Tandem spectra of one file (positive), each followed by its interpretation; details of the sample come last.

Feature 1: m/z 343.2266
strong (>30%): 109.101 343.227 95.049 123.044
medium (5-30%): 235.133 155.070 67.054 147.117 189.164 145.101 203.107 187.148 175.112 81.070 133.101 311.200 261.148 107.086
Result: Composition C22H31O3+; not identified further. Class: Prenol lipids. Confidence 1.00. It comes off at 407 s.
Peak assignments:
  343.227 = C22H31O3+ precursor
  311.200 = C21H27O2+
  261.148 = C16H21O3+
  235.133 = C14H19O3+
  203.107 = C13H15O2+
  189.164 = C14H21+
  187.148 = C14H19+
  175.112 = C12H15O+
  155.070 = C8H11O3+
  147.117 = C11H15+
  145.101 = C11H13+
  133.101 = C10H13+
  123.044 = C7H7O2+
  109.101 = C8H13+
  107.086 = C8H11+
  95.049 = C6H7O+
  81.070 = C6H9+
  67.054 = C5H7+

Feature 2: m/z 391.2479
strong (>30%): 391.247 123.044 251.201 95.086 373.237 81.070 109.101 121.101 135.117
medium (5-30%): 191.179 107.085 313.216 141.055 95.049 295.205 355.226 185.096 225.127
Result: Composition C23H35O5+; not identified further. Class: Prenol lipids. Confidence 1.00. It comes off at 376 s.
Peak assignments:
  391.247 = C23H35O5+ precursor
  373.237 = C23H33O4+
  355.226 = C23H31O3+
  313.216 = C21H29O2+
  295.205 = C21H27O+
  251.201 = C16H27O2+
  191.179 = C14H23+
  185.096 = C13H13O+
  141.055 = C7H9O3+
  135.117 = C10H15+
  123.044 = C7H7O2+
  109.101 = C8H13+
  107.085 = C8H11+
  95.086 = C7H11+
  95.049 = C6H7O+
  81.070 = C6H9+

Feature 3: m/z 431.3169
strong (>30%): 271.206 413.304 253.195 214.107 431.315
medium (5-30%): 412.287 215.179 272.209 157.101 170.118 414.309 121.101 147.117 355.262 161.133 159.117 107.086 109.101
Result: Likely formula C27H42O4 ([M+H]+, ion C27H43O4+). Class: Steroids and steroid derivatives. Confidence 0.96. It comes off at 378 s.
Peak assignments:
  431.315 = C27H43O4+ precursor
  413.304 = C27H41O3+
  355.262 = C24H35O2+
  271.206 = C19H27O+
  253.195 = C19H25+
  215.179 = C16H23+
  161.133 = C12H17+
  159.117 = C12H15+
  157.101 = C12H13+
  147.117 = C11H15+
  109.101 = C8H13+
  107.086 = C8H11+

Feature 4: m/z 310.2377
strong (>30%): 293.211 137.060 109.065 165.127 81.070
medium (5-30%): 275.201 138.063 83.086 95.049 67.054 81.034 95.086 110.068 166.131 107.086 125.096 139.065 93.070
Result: Composition C18H32NO3+; not identified further. Confidence 0.99. It comes off at 381 s.
Peak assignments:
  293.211 = C18H29O3+
  275.201 = C18H27O2+
  165.127 = C11H17O+
  137.060 = C8H9O2+
  125.096 = C8H13O+
  109.065 = C7H9O+
  107.086 = C8H11+
  95.086 = C7H11+
  95.049 = C6H7O+
  93.070 = C7H9+
  83.086 = C6H11+
  81.070 = C6H9+
  81.034 = C5H5O+
  67.054 = C5H7+

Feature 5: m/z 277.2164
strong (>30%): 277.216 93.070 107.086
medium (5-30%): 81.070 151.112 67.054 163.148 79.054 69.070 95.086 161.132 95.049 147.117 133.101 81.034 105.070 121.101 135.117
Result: Composition C18H29O2+; not identified further. Confidence 1.00. It comes off at 399 s.
Peak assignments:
  277.216 = C18H29O2+ precursor
  163.148 = C12H19+
  161.132 = C12H17+
  151.112 = C10H15O+
  147.117 = C11H15+
  135.117 = C10H15+
  133.101 = C10H13+
  107.086 = C8H11+
  105.070 = C8H9+
  95.086 = C7H11+
  95.049 = C6H7O+
  93.070 = C7H9+
  81.070 = C6H9+
  81.034 = C5H5O+
  79.054 = C6H7+
  69.070 = C5H9+
  67.054 = C5H7+

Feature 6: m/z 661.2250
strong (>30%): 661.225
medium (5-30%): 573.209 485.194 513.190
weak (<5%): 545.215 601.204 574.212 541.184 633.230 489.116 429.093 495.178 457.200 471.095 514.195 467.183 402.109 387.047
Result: [M+Na]+ of C34H38O12; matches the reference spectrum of CC(=O)OC1(C)C(=O)C2=COC3(C=C2C(=C2C(=O)C(C)(OC(C)=O)C(=O)C4=COC5(CCCC(C)O5)CC42)C1=O)CCCC(C)O3. It comes off at 370 s.
Peak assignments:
  661.225 = C34H38NaO12+ precursor
  633.230 = C33H38NaO11+
  601.204 = C32H34NaO10+
  573.209 = C31H34NaO9+
  545.215 = C30H34NaO8+
  541.184 = C30H30NaO8+
  495.178 = C29H28NaO6+
  489.116 = C25H22NaO9+
  485.194 = C28H30NaO6+
  467.183 = C28H28NaO5+
  429.093 = C23H18NaO7+
  387.047 = C20H12NaO7+

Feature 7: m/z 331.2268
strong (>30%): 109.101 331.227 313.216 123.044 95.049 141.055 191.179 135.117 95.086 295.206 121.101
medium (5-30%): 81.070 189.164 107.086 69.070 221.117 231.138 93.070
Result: Composition C21H31O3+; not identified further. Class: Prenol lipids. Confidence 1.00. It comes off at 404 s.
Peak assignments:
  331.227 = C21H31O3+ precursor
  313.216 = C21H29O2+
  295.206 = C21H27O+
  231.138 = C15H19O2+
  221.117 = C13H17O3+
  191.179 = C14H23+
  189.164 = C14H21+
  141.055 = C7H9O3+
  135.117 = C10H15+
  123.044 = C7H7O2+
  109.101 = C8H13+
  107.086 = C8H11+
  95.086 = C7H11+
  95.049 = C6H7O+
  93.070 = C7H9+
  81.070 = C6H9+
  69.070 = C5H9+

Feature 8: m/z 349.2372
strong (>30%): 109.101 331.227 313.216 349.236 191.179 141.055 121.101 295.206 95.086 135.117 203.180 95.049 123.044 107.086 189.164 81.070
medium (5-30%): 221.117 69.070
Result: Composition C21H33O4+; not identified further. Class: Prenol lipids. Confidence 1.00. It comes off at 390 s.
Peak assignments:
  349.236 = C21H33O4+ precursor
  331.227 = C21H31O3+
  313.216 = C21H29O2+
  295.206 = C21H27O+
  221.117 = C13H17O3+
  203.180 = C15H23+
  191.179 = C14H23+
  189.164 = C14H21+
  141.055 = C7H9O3+
  135.117 = C10H15+
  123.044 = C7H7O2+
  109.101 = C8H13+
  107.086 = C8H11+
  95.086 = C7H11+
  95.049 = C6H7O+
  81.070 = C6H9+
  69.070 = C5H9+

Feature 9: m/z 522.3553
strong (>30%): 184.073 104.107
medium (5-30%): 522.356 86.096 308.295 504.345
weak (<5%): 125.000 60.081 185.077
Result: LPC 18:1, C26H52NO7P, [M+H]+; lysophosphatidylcholine by its class-specific fragments. It comes off at 386 s.
Peak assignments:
  522.356 = C26H53NO7P+ precursor
  504.345 = C26H51NO6P+
  308.295 = C20H38NO+
  184.073 = C5H15NO4P+
  125.000 = C2H6O4P+
  104.107 = C5H14NO+
  86.096 = C5H12N+

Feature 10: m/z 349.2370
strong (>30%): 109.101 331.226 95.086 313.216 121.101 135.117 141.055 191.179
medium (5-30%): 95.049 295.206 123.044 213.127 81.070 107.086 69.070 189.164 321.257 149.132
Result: Composition C21H33O4+; not identified further. Class: Prenol lipids. Confidence 1.00. It comes off at 368 s.
Peak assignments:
  331.226 = C21H31O3+
  313.216 = C21H29O2+
  295.206 = C21H27O+
  191.179 = C14H23+
  189.164 = C14H21+
  149.132 = C11H17+
  141.055 = C7H9O3+
  135.117 = C10H15+
  123.044 = C7H7O2+
  109.101 = C8H13+
  107.086 = C8H11+
  95.086 = C7H11+
  95.049 = C6H7O+
  81.070 = C6H9+
  69.070 = C5H9+

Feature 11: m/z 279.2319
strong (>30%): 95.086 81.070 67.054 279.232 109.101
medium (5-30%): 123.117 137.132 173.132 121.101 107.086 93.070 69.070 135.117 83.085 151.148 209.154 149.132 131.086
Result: Composition C18H31O2+; not identified further. Class: Fatty Acyls. Confidence 1.00. It comes off at 376 s.
Peak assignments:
  279.232 = C18H31O2+ precursor
  209.154 = C13H21O2+
  151.148 = C11H19+
  149.132 = C11H17+
  137.132 = C10H17+
  135.117 = C10H15+
  131.086 = C10H11+
  123.117 = C9H15+
  109.101 = C8H13+
  107.086 = C8H11+
  95.086 = C7H11+
  93.070 = C7H9+
  83.085 = C6H11+
  81.070 = C6H9+
  69.070 = C5H9+
  67.054 = C5H7+

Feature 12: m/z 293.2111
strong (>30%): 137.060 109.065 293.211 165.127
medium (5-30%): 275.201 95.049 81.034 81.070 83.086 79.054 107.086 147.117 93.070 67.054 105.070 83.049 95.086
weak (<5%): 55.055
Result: Composition C18H29O3+; not identified further. Confidence 0.99. It comes off at 385 s.
Peak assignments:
  293.211 = C18H29O3+ precursor
  275.201 = C18H27O2+
  165.127 = C11H17O+
  147.117 = C11H15+
  137.060 = C8H9O2+
  109.065 = C7H9O+
  107.086 = C8H11+
  105.070 = C8H9+
  95.086 = C7H11+
  95.049 = C6H7O+
  93.070 = C7H9+
  83.086 = C6H11+
  83.049 = C5H7O+
  81.070 = C6H9+
  81.034 = C5H5O+
  79.054 = C6H7+
  67.054 = C5H7+
  55.055 = C4H7+

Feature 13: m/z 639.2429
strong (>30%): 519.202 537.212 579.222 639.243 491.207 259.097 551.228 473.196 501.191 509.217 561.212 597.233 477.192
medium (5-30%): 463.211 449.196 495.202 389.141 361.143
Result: Level 2: C34H38O12 | [M+H]+ | CC(=O)OC1(C)C(=O)C2=COC3(C=C2C(=C2C(=O)C(C)(OC(C)=O)C(=O)C4=COC5(CCCC(C)O5)CC42)C1=O)CCCC(C)O3. It comes off at 370 s.
Peak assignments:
  639.243 = C34H39O12+ precursor
  597.233 = C32H37O11+
  579.222 = C32H35O10+
  561.212 = C32H33O9+
  551.228 = C31H35O9+
  537.212 = C30H33O9+
  519.202 = C30H31O8+
  509.217 = C29H33O8+
  501.191 = C30H29O7+
  495.202 = C28H31O8+
  491.207 = C29H31O7+
  477.192 = C28H29O7+
  473.196 = C29H29O6+
  463.211 = C28H31O6+
  449.196 = C27H29O6+
  361.143 = C23H21O4+
  259.097 = C15H15O4+

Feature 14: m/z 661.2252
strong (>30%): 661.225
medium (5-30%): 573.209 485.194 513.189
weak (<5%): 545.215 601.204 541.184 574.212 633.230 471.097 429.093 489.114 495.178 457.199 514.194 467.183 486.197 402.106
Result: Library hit: CC(=O)OC1(C)C(=O)C2=COC3(C=C2C(=C2C(=O)C(C)(OC(C)=O)C(=O)C4=COC5(CCCC(C)O5)CC42)C1=O)CCCC(C)O3; C34H38O12; [M+Na]+. It comes off at 381 s.
Peak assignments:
  661.225 = C34H38NaO12+ precursor
  633.230 = C33H38NaO11+
  601.204 = C32H34NaO10+
  573.209 = C31H34NaO9+
  545.215 = C30H34NaO8+
  541.184 = C30H30NaO8+
  495.178 = C29H28NaO6+
  489.114 = C25H22NaO9+
  485.194 = C28H30NaO6+
  467.183 = C28H28NaO5+
  457.199 = C27H30NaO5+

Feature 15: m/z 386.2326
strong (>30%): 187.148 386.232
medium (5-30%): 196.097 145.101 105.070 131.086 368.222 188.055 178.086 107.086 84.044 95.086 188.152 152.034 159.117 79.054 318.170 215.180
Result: Level 3: related to the [M+H]+ ion of a known compound, CC=CC=CC1C=CC2CC(C)CCC2C1(C)C(=O)c1c(O)[nH]c(C(C)O)c1O, with -CH2 (-14.0157 Da). So [M+H]+ of C23H31NO4. Probably one CH2 fewer (demethylated form or lower homolog); the site is not known. Treat the relationship as a lead only. It comes off at 405 s.
Peak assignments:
  386.232 = C23H32NO4+ precursor
  368.222 = C23H30NO3+
  318.170 = C18H24NO4+
  196.097 = C10H14NO3+
  187.148 = C14H19+
  178.086 = C10H12NO2+
  159.117 = C12H15+
  152.034 = C7H6NO3+
  145.101 = C11H13+
  131.086 = C10H11+
  107.086 = C8H11+
  105.070 = C8H9+
  95.086 = C7H11+
  84.044 = C4H6NO+
  79.054 = C6H7+

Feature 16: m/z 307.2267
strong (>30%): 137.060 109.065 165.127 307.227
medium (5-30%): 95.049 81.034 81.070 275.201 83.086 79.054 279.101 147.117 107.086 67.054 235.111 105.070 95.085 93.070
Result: Composition C19H31O3+; not identified further. Confidence 1.00. It comes off at 384 s.
Peak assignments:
  307.227 = C19H31O3+ precursor
  275.201 = C18H27O2+
  165.127 = C11H17O+
  147.117 = C11H15+
  137.060 = C8H9O2+
  109.065 = C7H9O+
  107.086 = C8H11+
  105.070 = C8H9+
  95.085 = C7H11+
  95.049 = C6H7O+
  93.070 = C7H9+
  83.086 = C6H11+
  81.070 = C6H9+
  81.034 = C5H5O+
  79.054 = C6H7+
  67.054 = C5H7+

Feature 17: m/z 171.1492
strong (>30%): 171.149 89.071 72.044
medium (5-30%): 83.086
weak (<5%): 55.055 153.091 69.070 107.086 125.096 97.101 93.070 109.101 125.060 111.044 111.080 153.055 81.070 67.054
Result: Likely formula C9H18N2O ([M+H]+, ion C9H19N2O+). Confidence 0.92. It comes off at 377 s.
Ranked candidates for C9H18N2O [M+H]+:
  3-Cyclohexyl-1,1-dimethylurea, CN(C)C(=O)NC1CCCCC1 14%
  other 86%
Peak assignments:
  171.149 = C9H19N2O+ precursor
  125.096 = C8H13O+
  107.086 = C8H11+
  89.071 = C3H9N2O+
  83.086 = C6H11+
  72.044 = C3H6NO+
  69.070 = C5H9+
  55.055 = C4H7+

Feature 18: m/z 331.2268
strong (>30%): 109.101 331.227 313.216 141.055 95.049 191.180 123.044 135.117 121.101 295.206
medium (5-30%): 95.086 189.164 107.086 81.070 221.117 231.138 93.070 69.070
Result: Composition C21H31O3+; not identified further. Class: Prenol lipids. Confidence 1.00. It comes off at 394 s.
Peak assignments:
  331.227 = C21H31O3+ precursor
  313.216 = C21H29O2+
  295.206 = C21H27O+
  231.138 = C15H19O2+
  221.117 = C13H17O3+
  191.180 = C14H23+
  189.164 = C14H21+
  141.055 = C7H9O3+
  135.117 = C10H15+
  123.044 = C7H7O2+
  109.101 = C8H13+
  107.086 = C8H11+
  95.086 = C7H11+
  95.049 = C6H7O+
  93.070 = C7H9+
  81.070 = C6H9+
  69.070 = C5H9+

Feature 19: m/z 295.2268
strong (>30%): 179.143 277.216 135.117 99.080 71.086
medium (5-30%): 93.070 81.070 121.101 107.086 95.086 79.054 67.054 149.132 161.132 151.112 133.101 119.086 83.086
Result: Likely formula C18H30O3 ([M+H]+, ion C18H31O3+). Confidence 0.91. It comes off at 388 s.
Peak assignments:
  277.216 = C18H29O2+
  179.143 = C12H19O+
  161.132 = C12H17+
  151.112 = C10H15O+
  149.132 = C11H17+
  135.117 = C10H15+
  133.101 = C10H13+
  119.086 = C9H11+
  107.086 = C8H11+
  99.080 = C6H11O+
  95.086 = C7H11+
  93.070 = C7H9+
  83.086 = C6H11+
  81.070 = C6H9+
  79.054 = C6H7+
  71.086 = C5H11+
  67.054 = C5H7+

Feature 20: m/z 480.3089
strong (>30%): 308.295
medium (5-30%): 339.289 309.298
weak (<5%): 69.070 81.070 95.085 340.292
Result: [M+H]+ of LPE 18:1, C23H46NO7P. Confidence 0.90. It comes off at 368 s.
Peak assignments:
  339.289 = C21H39O3+
  308.295 = C20H38NO+

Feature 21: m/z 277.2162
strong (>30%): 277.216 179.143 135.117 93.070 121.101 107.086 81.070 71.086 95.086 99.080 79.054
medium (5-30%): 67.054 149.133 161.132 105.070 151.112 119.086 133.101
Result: Composition C18H29O2+; not identified further. Possibly formed in the source. Confidence 1.00. It comes off at 388 s.
Peak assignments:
  277.216 = C18H29O2+ precursor
  179.143 = C12H19O+
  161.132 = C12H17+
  151.112 = C10H15O+
  149.133 = C11H17+
  135.117 = C10H15+
  133.101 = C10H13+
  119.086 = C9H11+
  107.086 = C8H11+
  105.070 = C8H9+
  99.080 = C6H11O+
  95.086 = C7H11+
  93.070 = C7H9+
  81.070 = C6H9+
  79.054 = C6H7+
  71.086 = C5H11+
  67.054 = C5H7+

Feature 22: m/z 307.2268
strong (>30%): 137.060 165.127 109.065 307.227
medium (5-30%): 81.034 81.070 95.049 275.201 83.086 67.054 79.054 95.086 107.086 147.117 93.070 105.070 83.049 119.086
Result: Composition C19H31O3+; not identified further. Confidence 1.00. It comes off at 374 s.
Peak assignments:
  307.227 = C19H31O3+ precursor
  275.201 = C18H27O2+
  165.127 = C11H17O+
  147.117 = C11H15+
  137.060 = C8H9O2+
  119.086 = C9H11+
  109.065 = C7H9O+
  107.086 = C8H11+
  105.070 = C8H9+
  95.086 = C7H11+
  95.049 = C6H7O+
  93.070 = C7H9+
  83.086 = C6H11+
  83.049 = C5H7O+
  81.070 = C6H9+
  81.034 = C5H5O+
  79.054 = C6H7+
  67.054 = C5H7+

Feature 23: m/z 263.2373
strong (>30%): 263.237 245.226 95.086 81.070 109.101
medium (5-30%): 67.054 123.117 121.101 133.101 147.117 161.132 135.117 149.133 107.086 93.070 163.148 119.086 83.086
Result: Composition C18H31O+; not identified further. Class: Fatty Acyls. Confidence 1.00. It comes off at 390 s.
Peak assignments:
  263.237 = C18H31O+ precursor
  245.226 = C18H29+
  163.148 = C12H19+
  161.132 = C12H17+
  149.133 = C11H17+
  147.117 = C11H15+
  135.117 = C10H15+
  133.101 = C10H13+
  123.117 = C9H15+
  119.086 = C9H11+
  109.101 = C8H13+
  107.086 = C8H11+
  95.086 = C7H11+
  93.070 = C7H9+
  83.086 = C6H11+
  81.070 = C6H9+
  67.054 = C5H7+

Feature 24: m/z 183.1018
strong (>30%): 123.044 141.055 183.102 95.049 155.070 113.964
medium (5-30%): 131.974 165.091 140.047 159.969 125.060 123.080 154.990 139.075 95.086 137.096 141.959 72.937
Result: Composition C10H15O3+; not identified further. Possibly formed in the source. Confidence 1.00. It comes off at 372 s.
Peak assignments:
  183.102 = C10H15O3+ precursor
  165.091 = C10H13O2+
  155.070 = C8H11O3+
  141.055 = C7H9O3+
  140.047 = C7H8O3+•
  139.075 = C8H11O2+
  137.096 = C9H13O+
  125.060 = C7H9O2+
  123.080 = C8H11O+
  123.044 = C7H7O2+
  95.086 = C7H11+
  95.049 = C6H7O+

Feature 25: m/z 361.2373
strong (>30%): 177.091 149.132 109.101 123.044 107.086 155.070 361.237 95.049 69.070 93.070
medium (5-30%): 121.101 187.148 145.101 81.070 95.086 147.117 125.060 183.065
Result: Composition C22H33O4+; not identified further. Confidence 1.00. It comes off at 373 s.
Peak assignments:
  361.237 = C22H33O4+ precursor
  187.148 = C14H19+
  183.065 = C9H11O4+
  177.091 = C11H13O2+
  155.070 = C8H11O3+
  149.132 = C11H17+
  147.117 = C11H15+
  145.101 = C11H13+
  125.060 = C7H9O2+
  123.044 = C7H7O2+
  109.101 = C8H13+
  107.086 = C8H11+
  95.086 = C7H11+
  95.049 = C6H7O+
  93.070 = C7H9+
  81.070 = C6H9+
  69.070 = C5H9+

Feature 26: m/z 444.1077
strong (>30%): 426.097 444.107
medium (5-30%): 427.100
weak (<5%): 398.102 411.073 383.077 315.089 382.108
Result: Likely formula C25H17NO7 ([M+H]+, ion C25H18NO7+). Confidence 0.74. It comes off at 395 s.
Ranked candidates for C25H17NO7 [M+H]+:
  COc1ccc2c3c(n(-c4ccc(O)c(C(=O)O)c4)c(=O)c2c1OC)-c1ccccc1C3=O 35%
  other 65%
Peak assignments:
  444.107 = C25H18NO7+ precursor
  426.097 = C25H16NO6+
  398.102 = C24H16NO5+

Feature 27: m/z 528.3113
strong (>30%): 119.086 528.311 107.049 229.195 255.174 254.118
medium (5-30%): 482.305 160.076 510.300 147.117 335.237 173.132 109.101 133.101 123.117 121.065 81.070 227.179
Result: Composition C34H42NO4+; not identified further. Confidence 0.99. It comes off at 403 s.
Peak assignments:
  528.311 = C34H42NO4+ precursor
  510.300 = C34H40NO3+
  482.305 = C33H40NO2+
  335.237 = C24H31O+
  255.174 = C18H23O+
  254.118 = C16H16NO2+
  229.195 = C17H25+
  227.179 = C17H23+
  173.132 = C13H17+
  160.076 = C10H10NO+
  147.117 = C11H15+
  133.101 = C10H13+
  123.117 = C9H15+
  121.065 = C8H9O+
  119.086 = C9H11+
  109.101 = C8H13+
  107.049 = C7H7O+
  81.070 = C6H9+

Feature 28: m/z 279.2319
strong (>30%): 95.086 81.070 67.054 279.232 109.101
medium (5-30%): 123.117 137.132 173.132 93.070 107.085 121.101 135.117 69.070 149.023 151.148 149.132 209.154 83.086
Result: Composition C18H31O2+; not identified further. Class: Fatty Acyls. Confidence 1.00. It comes off at 387 s.
Peak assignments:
  279.232 = C18H31O2+ precursor
  209.154 = C13H21O2+
  151.148 = C11H19+
  149.132 = C11H17+
  137.132 = C10H17+
  135.117 = C10H15+
  123.117 = C9H15+
  109.101 = C8H13+
  107.085 = C8H11+
  95.086 = C7H11+
  93.070 = C7H9+
  83.086 = C6H11+
  81.070 = C6H9+
  69.070 = C5H9+
  67.054 = C5H7+

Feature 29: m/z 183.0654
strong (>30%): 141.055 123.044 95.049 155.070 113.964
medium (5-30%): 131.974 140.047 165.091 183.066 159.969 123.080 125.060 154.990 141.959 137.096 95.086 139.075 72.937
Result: Composition C9H11O4+; not identified further. Confidence 1.00. Co-elutes with scan 25, which gives this ion as a fragment: possibly formed in the source. It comes off at 373 s.
Peak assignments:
  183.066 = C9H11O4+ precursor
  155.070 = C8H11O3+
  141.055 = C7H9O3+
  140.047 = C7H8O3+•
  139.075 = C8H11O2+
  125.060 = C7H9O2+
  123.044 = C7H7O2+
  95.086 = C7H11+
  95.049 = C6H7O+

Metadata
Acquired on: Q Exactive
Sample: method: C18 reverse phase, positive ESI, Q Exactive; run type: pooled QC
Title: Chemical and Genetic Fungal Diversity
